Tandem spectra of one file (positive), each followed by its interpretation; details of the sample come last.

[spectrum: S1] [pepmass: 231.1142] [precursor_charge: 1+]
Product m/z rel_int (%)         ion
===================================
    84.0815          17
    84.9617           7
    86.0963           7
   103.0558           7
   105.0403           7
   115.0557           6
   118.0657           6    C8H8N+
   120.0804           9
   128.0608           5
   129.1039           5
   130.0668          24    C9H8N+
   141.0694           6
   142.0637          12
   143.0742          41  C10H9N+•
   144.0812          10  C10H10N+
   146.0620           9   C9H8NO+
   154.0682           9
   156.0842          13
   157.0872          11
   158.0972         100  C11H12N+
   158.9279           4
   159.1007          23
   161.0135           5
   166.0669           4
   168.0838          36
   169.0899           8
   170.0620           7
   183.0934          67
   184.0948           5
   188.0734           5 C11H10NO2+
   191.9434           4
   194.9510           5
   200.9469           8
   212.9198           5
   229.0970           6
Formula C13H14N2O2, ion [M+H]+. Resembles Tetrahydroharman-3-carboxylic acid (CC1NC(C(=O)O)Cc2c1[nH]c1ccccc21) but not peak for peak; possibly an isomer. Retention 2.5 min.

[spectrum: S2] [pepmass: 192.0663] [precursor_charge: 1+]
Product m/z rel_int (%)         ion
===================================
   104.0508           2    C7H6N+
   118.0657           4    C8H8N+
   128.0504          44    C9H6N+
   129.0507           7
   132.0454          19   C8H6NO+
   135.0463           4
   146.0606         100   C9H8NO+
   147.0645           8
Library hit: (2-oxo-2,3-dihydro-1H-indol-3-yl)acetic acid; C10H9NO3; [M+H]+; O=C(O)CC1C(=O)Nc2ccccc21. Could also be 2-oxo-1,2,3,4-tetrahydroquinoline-4-carboxylic acid (O=C1CC(C(=O)O)c2ccccc2N1). Retention 2.5 min.

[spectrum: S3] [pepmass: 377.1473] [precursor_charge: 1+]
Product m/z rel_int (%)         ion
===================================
    84.0827           2
    86.0971           4
   110.0736           2
   116.0719           3
   120.0825           8
   129.1029           4
   136.0761           2
   149.0600           7
   159.0934           2
   164.1073           2
   166.0862           2
   166.1245           2
   172.0877          15 C10H10N3+
   173.0893           4
   175.0838           2
   198.0665           3 C11H8N3O+
   200.0834           4 C11H10N3O+
   200.1294           7
   216.0766          12
   218.0919           2
   243.0888         100
   244.0901          14
   323.1989           3
   359.1352           5 C17H19N4O5+
   377.1467          34 C17H21N4O6+ precursor
C17H20N4O6, [M+H]+: Riboflavin or an isomer (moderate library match). Cc1cc2nc3c(=O)[nH]c(=O)nc-3n(CC(O)C(O)C(O)CO)c2cc1C. Retention 2.8 min.

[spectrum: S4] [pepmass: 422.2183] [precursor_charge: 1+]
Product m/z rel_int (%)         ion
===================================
    86.0972           4
   103.0548           6     C8H7+
   107.0495          14    C7H7O+
   119.0503          10    C8H7O+
   131.0503           6    C9H7O+
   133.0654           5    C9H9O+
   135.0818          12   C9H11O+
   136.0775           8
   137.0606          60   C8H9O2+
   138.0646           4
   147.0452          24   C9H7O2+
   148.0509           5
   149.0599          10   C9H9O2+
   150.0686           7
   151.0759          21  C9H11O2+
   161.0607          52  C10H9O2+
   161.0966          11  C11H13O+
   162.0673          13
   163.0764         100 C10H11O2+
   164.0794          11
   175.0781           5
   179.0729          11 C10H11O3+
   181.0869          26 C10H13O3+
   189.0922          48 C12H13O2+
   190.0959           7
   207.1036          31 C12H15O3+
   219.1032           9 C13H15O3+
   253.1238           4
   255.1028           5
   285.1131          13
   287.1291           8 C17H19O4+
   297.1118           7
   311.1299          20 C19H19O4+
   312.1321           5
   313.1454           7 C19H21O4+
   331.1544           4 C19H23O5+
Likely formula C22H28O7 ([M+NH4]+, ion C22H32NO7+). Retention 2.9 min.

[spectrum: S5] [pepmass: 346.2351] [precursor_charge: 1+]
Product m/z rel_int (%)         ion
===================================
    84.0822           5   C5H10N+
    86.0970          30   C5H12N+
   101.0698          12
   107.0516           3
   107.0885           4
   110.0705           3
   112.0757           3
   120.0819           5   C8H10N+
   126.0916           3
   129.1036           7 C6H13N2O+
   138.0533           3
   140.0779           3
   142.1243          19  C8H16NO+
   143.1201           6 C7H15N2O+
   144.0857           4
   150.0665           4
   168.1409           6
   171.1153           3
   180.1036           3
   186.1498          24 C10H20NO2+
   187.1461         100 C9H19N2O2+
   188.1496           4
   195.0151           3
   202.0945           3
   203.0672           3
   207.1137           3
   209.1118           3
   212.1073           3
   216.0910           3
   229.0846           3
   235.1113           3
   241.0953           3
   265.1333           4
   269.1342           3
   287.0197           3
   301.1179           3
Likely formula C16H31N3O5 ([M+H]+, ion C16H32N3O5+). Retention 2.9 min.
Possible structures for C16H31N3O5 [M+H]+ (probability): 0.10 Thr-Ile-Leu, CCC(C)C(NC(=O)C(N)C(C)O)C(=O)NC(CC(C)C)C(=O)O; 0.08 Thr-Ile-Ile, CCC(C)C(NC(=O)C(NC(=O)C(N)C(C)O)C(C)CC)C(=O)O; 0.05 Thr-Leu-Ile, CCC(C)C(NC(=O)C(CC(C)C)NC(=O)C(N)C(C)O)C(=O)O; 0.04 Thr-Leu-Leu, CC(C)CC(NC(=O)C(CC(C)C)NC(=O)C(N)C(C)O)C(=O)O; 0.73 not listed

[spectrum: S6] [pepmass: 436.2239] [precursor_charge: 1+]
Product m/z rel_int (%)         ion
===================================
    86.0971           7   C5H12N+
   110.0720           6   C5H8N3+
   116.0707           6 C5H10NO2+
   120.0830          10
   129.1026           7 C6H13N2O+
   137.0596          11
   145.0297          11   C9H5O2+
   146.0372          16
   147.0447           5   C9H7O2+
   149.0611           8   C9H9O2+
   161.0611          13  C10H9O2+
   180.1039           7 C10H14NO2+
   195.0658           9 C10H11O4+
   202.0861           6
   203.0717          17 C12H11O3+
   203.0944           9
   217.0763          14  C15H9N2+
   221.0849           8
   235.0858          14 C12H13NO4+•
   253.0884           7 C16H13O3+
   265.0869          39 C17H13O3+
   266.0889           7
   285.1116          14 C15H15N3O3+•
   290.0846          17 C18H12NO3+
   291.0683          48 C18H11O4+
   292.0699           7
   293.0789          15
   327.1214           9
   347.1405          14 C21H19N2O3+
   348.1240         100 C21H18NO4+
   349.1267          19
   350.1376           6
   418.2145          11 C25H28N3O3+
   419.1998          47 C25H27N2O4+
   420.1993          13
   436.2245          98 C25H30N3O4+ precursor
Likely formula C25H29N3O4 ([M+H]+, ion C25H30N3O4+). Retention 3.1 min.
Possible structures for C25H29N3O4 [M+H]+ (probability): 0.28 Cadabicine, O=C1C=Cc2ccc(O)c(c2)Oc2ccc(cc2)C=CC(=O)NCCCNCCCCN1; 0.08 O=C1C=Cc2ccc(cc2)Oc2cc(ccc2O)C=CC(=O)NCCCNCCCCN1 (in silico); 0.64 not listed

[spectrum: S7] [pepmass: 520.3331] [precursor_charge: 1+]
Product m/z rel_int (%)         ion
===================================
    86.0968           7
    87.0458           6   C4H7O2+
    89.0603          60   C4H9O2+
    90.0652           3
   110.0735           3
   116.0713           5
   120.0809           6
   129.1043           4
   130.0865           3
   131.0701           4  C6H11O3+
   133.0870         100  C6H13O3+
   134.0916          10
   136.0764          10
   164.0720           6 C9H10NO2+
   166.0892           5
   173.0936           5
   175.0996           5
   177.1141          46  C8H17O4+
   179.1142           3
   180.1038           7 C10H14NO2+
   182.0818           4 C9H12NO3+
   221.1390           6 C10H21O5+
   227.1138           4  C8H19O7+
   229.1214           3
   243.0789           4
   265.1652           4
   379.1227           3
   393.1948           3
   405.1287           3
   459.2802           4 C20H43O11+
   503.3061          21 C22H47O12+
   504.3174           4
   517.2310           3
   518.2175           3
   518.3232           5
   520.3372           4 C22H50NO12+ precursor
Ion formula C22H50NO12+; adduct and structure open. Retention 3.2 min.

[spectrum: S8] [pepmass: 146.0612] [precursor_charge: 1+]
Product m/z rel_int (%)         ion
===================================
    81.9608           4
    84.9587          22
    89.0391           7     C7H5+
    90.0473           6
    91.0549         100     C7H7+
    92.0575          10
    97.0074           5
   102.9709           5
   105.0355           9    C7H5O+
   117.0582          74   C8H7N+•
   118.0665          66    C8H8N+
   119.0693           4
   121.9677           4
Ion formula C9H8NO+; adduct and structure open. Retention 3.2 min.

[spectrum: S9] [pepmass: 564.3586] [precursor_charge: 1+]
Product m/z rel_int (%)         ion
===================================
    86.0977           4
    87.0446           3   C4H7O2+
    89.0599          70   C4H9O2+
   107.0697           3
   116.0716           4
   120.0831           8
   130.0891           3
   131.0713           6  C6H11O3+
   133.0870         100  C6H13O3+
   134.0896           8
   136.0757           6
   175.0992           6
   177.1138          43  C8H17O4+
   178.1186           3
   180.1035           6
   181.1043           3
   187.1107           5
   215.1426           3
   217.1217           6
   219.1499           4
   221.1393          12 C10H21O5+
   229.1573           3
   247.1464           4
   249.1145           9
   250.1153           3
   265.1662           4 C12H25O6+
   267.1565           4
   309.1914           3 C14H29O7+
   319.1068           6
   337.1062           5
   495.1588           7
   523.1517           6
   547.3322          23 C24H51O13+
   548.3333           5
   562.2747           3
   564.3604           8 C24H54NO13+ precursor
[M+NH4]+ of C24H50O13. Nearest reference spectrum dodecaethylene glycol, OCCOCCOCCOCCOCCOCCOCCOCCOCCOCCOCCOCCO; the fit is partial, so an isomer is as likely. Retention 3.3 min.

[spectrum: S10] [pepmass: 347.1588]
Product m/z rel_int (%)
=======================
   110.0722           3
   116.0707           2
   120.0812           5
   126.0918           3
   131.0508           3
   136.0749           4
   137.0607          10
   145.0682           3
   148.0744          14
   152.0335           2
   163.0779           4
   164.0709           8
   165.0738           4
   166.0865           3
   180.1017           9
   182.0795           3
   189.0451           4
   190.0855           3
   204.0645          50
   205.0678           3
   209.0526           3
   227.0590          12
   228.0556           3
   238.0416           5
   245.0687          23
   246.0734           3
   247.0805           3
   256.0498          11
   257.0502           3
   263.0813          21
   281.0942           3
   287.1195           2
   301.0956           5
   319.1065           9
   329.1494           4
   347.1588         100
No confident match or formula. Retention 3.4 min.

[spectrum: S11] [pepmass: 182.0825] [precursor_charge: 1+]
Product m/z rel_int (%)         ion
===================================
    77.0400           7     C6H5+
    79.0560           3
    91.0550          14     C7H7+
    93.0693           8     C7H9+
    95.0495           7    C6H7O+
   103.0108           2
   105.0457          13
   108.0449           3
   108.0820           3
   119.0178           2
   120.0800           3
   121.0890           3
   122.0609           7   C7H8NO+
   126.0548           2
   136.0767         100  C8H10NO+
   137.0809           9
   140.0722           4 C7H10NO2+
   141.0277           4
   146.0129           3
   156.9758           4
   158.9707           3
   164.0718           7 C9H10NO2+
   171.0318           3
   174.9865          10
   176.9807           9
Ion formula C9H12NO3+; adduct and structure open. Retention 3.4 min.

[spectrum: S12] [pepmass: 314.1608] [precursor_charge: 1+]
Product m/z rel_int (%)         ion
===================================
    83.0864          38    C6H11+
   101.0243           5   C4H5O3+
   105.0354          22    C7H5O+
   105.0712           5     C8H9+
   107.0494          26    C7H7O+
   107.0826           3
   110.0718           3
   110.1001           3
   126.0920         100  C7H12NO+
   127.0956           8
   133.0666           8    C9H9O+
   147.0841           5
   149.0608          55   C9H9O2+
   150.0643           9
   151.0747           4
   167.0694           4
   180.1046           6 C10H14NO2+
   186.1128           3
   187.1135           5  C13H15O+
   194.1188          10 C11H16NO2+
   196.1348          16 C11H18NO2+
   197.1393           5
   203.0634           4
   208.1346           9 C12H18NO2+
   224.1305           3
   231.0906          10 C13H13NO3+•
   233.1173           5 C14H17O3+
   236.1288          29 C13H18NO3+
   237.1348           3
   245.0729           5
   249.1041           3
   250.1456           9 C14H20NO3+
   277.0651           4
   278.1392           6 C15H20NO4+
   295.0778           4
   296.1497           5 C15H22NO5+
Ion formula probably C15H24NO6+. Retention 3.6 min.

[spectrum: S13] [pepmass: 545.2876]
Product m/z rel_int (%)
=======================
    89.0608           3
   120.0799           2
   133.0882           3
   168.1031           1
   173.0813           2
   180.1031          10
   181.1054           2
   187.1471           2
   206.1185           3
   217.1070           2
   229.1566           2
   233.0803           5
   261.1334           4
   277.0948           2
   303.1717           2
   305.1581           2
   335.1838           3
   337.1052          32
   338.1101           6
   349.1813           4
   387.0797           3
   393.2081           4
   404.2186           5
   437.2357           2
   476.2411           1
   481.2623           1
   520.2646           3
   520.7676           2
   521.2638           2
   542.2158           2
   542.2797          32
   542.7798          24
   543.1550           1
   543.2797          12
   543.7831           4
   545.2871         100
Not annotated. Retention 3.6 min.

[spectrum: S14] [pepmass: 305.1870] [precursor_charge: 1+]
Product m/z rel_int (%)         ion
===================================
    81.0705           5     C6H9+
    83.0871           4
    95.0861           9    C7H11+
   105.0382           4
   108.0821          11   C7H10N+
   110.0973           4
   120.0819           8   C8H10N+
   121.0897           5
   122.0619           3
   124.0767          13  C7H10NO+
   126.0912           5  C7H12NO+
   131.0857           3
   132.0881           3
   136.1121           3
   137.0638           4
   138.0922          22  C8H12NO+
   147.1172           8   C11H15+
   157.1044           4
   162.0916           5 C10H12NO+
   166.0868          15 C9H12NO2+
   167.0937           3
   168.1026           3
   175.1133           6  C12H15O+
   180.1029         100 C10H14NO2+
   181.1054          12
   193.1253           3
   197.0121           7
   200.1106           3
   215.0255           7
   229.1305           3
   245.1320          10 C14H17N2O2+
   245.1652          21 C15H21N2O+
   257.1300           4
   258.1156           4
   259.1412           3
   285.0638           3
Ion formula C17H25N2O3+; adduct and structure open. Retention 3.7 min.

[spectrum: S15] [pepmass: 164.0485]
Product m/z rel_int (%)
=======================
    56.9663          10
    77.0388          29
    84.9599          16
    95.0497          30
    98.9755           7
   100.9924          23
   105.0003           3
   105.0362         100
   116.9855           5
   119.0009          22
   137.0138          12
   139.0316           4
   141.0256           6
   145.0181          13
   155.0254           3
Unassigned. Retention 3.7 min.

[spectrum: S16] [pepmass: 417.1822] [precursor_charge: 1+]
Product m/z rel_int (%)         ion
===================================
   107.0497          74    C7H7O+
   108.0533           6
   126.0915           2
   130.0659          37    C9H8N+
   131.0700           3
   144.0813           5  C10H10N+
   146.0613          14   C9H8NO+
   159.0934           3
   180.1011           4
   188.0721         100 C11H10NO2+
   189.0751          12
   200.0743           3
   205.1005           4
   220.1350           3
   234.0927          14 C16H12NO+
   234.1503           3
   235.0968           3
   236.1064           3
   248.1096           4
   291.1339           2
   293.1502           5
   294.1139          55 C18H16NO3+
   295.1168          11
   311.1387           4
   400.1591           2
Likely formula C25H24N2O4 ([M+H]+, ion C25H25N2O4+). Retention 3.8 min.

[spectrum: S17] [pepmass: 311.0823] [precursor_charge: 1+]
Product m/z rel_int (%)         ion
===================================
    92.0501          22    C6H6N+
    93.0553           2
   108.0452          40   C6H6NO+
   109.0485           3
   110.0606           3
   125.0594           3
   127.0508           4 C5H7N2O2+
   141.0541           4
   154.0624          11 C6H8N3O2+
   155.0702           9
   156.0127          42 C6H6NO2S+
   156.0781         100 C6H10N3O2+
   157.0153           2
   157.0807           7
   173.0595           8
   218.0246           8 C6H8N3O4S+
   230.0805           5
   245.1053          12 C12H13N4O2+
   311.0827          19 C12H15N4O4S+ precursor
Ion formula C12H15N4O4S+; adduct and structure open. Retention 3.8 min.

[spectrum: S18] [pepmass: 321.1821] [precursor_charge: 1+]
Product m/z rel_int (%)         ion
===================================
    83.0862          24    C6H11+
    84.0876           2
   107.0491           2
   108.0814          94   C7H10N+
   109.0846           6
   122.0961           4   C8H12N+
   126.0926          44  C7H12NO+
   127.0951           4
   134.0981           9   C9H12N+
   136.0766          90  C8H10NO+
   137.0800           7
   148.0757           2
   150.0925         100  C9H12NO+
   151.0963           6
   168.1033          88 C9H14NO2+
   169.1067           8
   178.0879          41 C10H12NO2+
   179.0919           8
   180.1016           3
   194.1172           2
   196.0979          30 C10H14NO3+
   197.1002           3
   233.1663           9 C14H21N2O+
   241.0733           3
   259.0871           7
   261.1599           8 C15H21N2O2+
   275.1777           8 C16H23N2O2+
   277.0946           2
   277.1573           3
   285.1637           3
   303.1690           2
   319.1546           4
Likely formula C17H24N2O4 ([M+H]+, ion C17H25N2O4+). Retention 3.9 min.

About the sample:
Sample origin: Homo sapiens
Instrument: impact
Method: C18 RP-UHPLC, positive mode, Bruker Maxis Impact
Material: Stool
Study: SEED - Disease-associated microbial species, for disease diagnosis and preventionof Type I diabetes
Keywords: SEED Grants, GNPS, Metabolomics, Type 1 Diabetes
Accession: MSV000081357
